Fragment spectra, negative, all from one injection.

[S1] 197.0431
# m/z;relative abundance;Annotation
50.043;5;
61.988;10;
68.995;10;CH2NaO2-
74.092;4;
103.977;8;
112.986;8;C2H2NaO4- (loss of C5H8O)
129.056;100;C6H9O3- (loss of CHNaO2)
140.953;5;
What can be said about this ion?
The ion is C7H10NaO5-. Another ion of the same compound would help confirm this. (p = 0.93). Retention 7.5 min. Collision energy 40.

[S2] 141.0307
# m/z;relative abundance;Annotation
72.993;23;C2HO3- (loss of C3H4N2)
92.084;27;
97.041;22;C4H5N2O- (loss of CO2)
98.025;100;C4H4NO2- (loss of HNCO)
What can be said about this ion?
The ion is C5H5N2O3-. (p = 1.00). Retention 7.6 min. Collision energy 40.

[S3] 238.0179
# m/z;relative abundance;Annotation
158.061;100;C10H8NO- (loss of SO3)
159.065;2;
238.018;9;C10H8NO4S- precursor
Best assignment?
Likely formula C10H9NO4S ([M-H]-, ion C10H8NO4S-). (p = 0.91). Retention 7.7 min. Collision energy 40.

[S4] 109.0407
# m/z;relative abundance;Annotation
58.029;10;
60.967;8;
65.014;33;C3HN2- (loss of C2H4O)
67.029;100;C3H3N2- (loss of C2H2O)
82.029;30;C4H4NO- (loss of HCN)
109.041;35;C5H5N2O- precursor
What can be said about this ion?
Likely formula C5H6N2O ([M-H]-, ion C5H5N2O-). (p = 0.97). Retention 7.7 min. Collision energy 40.
Ranked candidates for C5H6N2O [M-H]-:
  0.43 N-[(Z)-2-cyanoethenyl]acetamide, CC(=O)NC=CC#N
  0.08 N-(1-cyanoethenyl)acetamide, C=C(C#N)NC(C)=O
  0.49 none of these

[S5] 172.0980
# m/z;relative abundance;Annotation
88.040;100;C3H6NO2- (loss of C5H8O)
93.035;5;C6H5O- (loss of C2H9NO2)
116.071;3;
118.966;1;
128.108;1;
128.878;5;
144.046;4;
172.098;12;C8H14NO3- precursor
Which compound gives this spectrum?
Likely formula C8H15NO3 ([M-H]-, ion C8H14NO3-). (p = 0.98). Retention 7.8 min. Collision energy 40.

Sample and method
Organism: Canis lupus familiaris
Mass spectrometer: Thermo Q Exactive Orbitrap
Study design: Serum metabolomes of diabetic dogs were compared with breed-matched healthy control dogs to test whether they resemble human type 1 diabetes. Untargeted LC-MS was run in positive and negative ion modes.
This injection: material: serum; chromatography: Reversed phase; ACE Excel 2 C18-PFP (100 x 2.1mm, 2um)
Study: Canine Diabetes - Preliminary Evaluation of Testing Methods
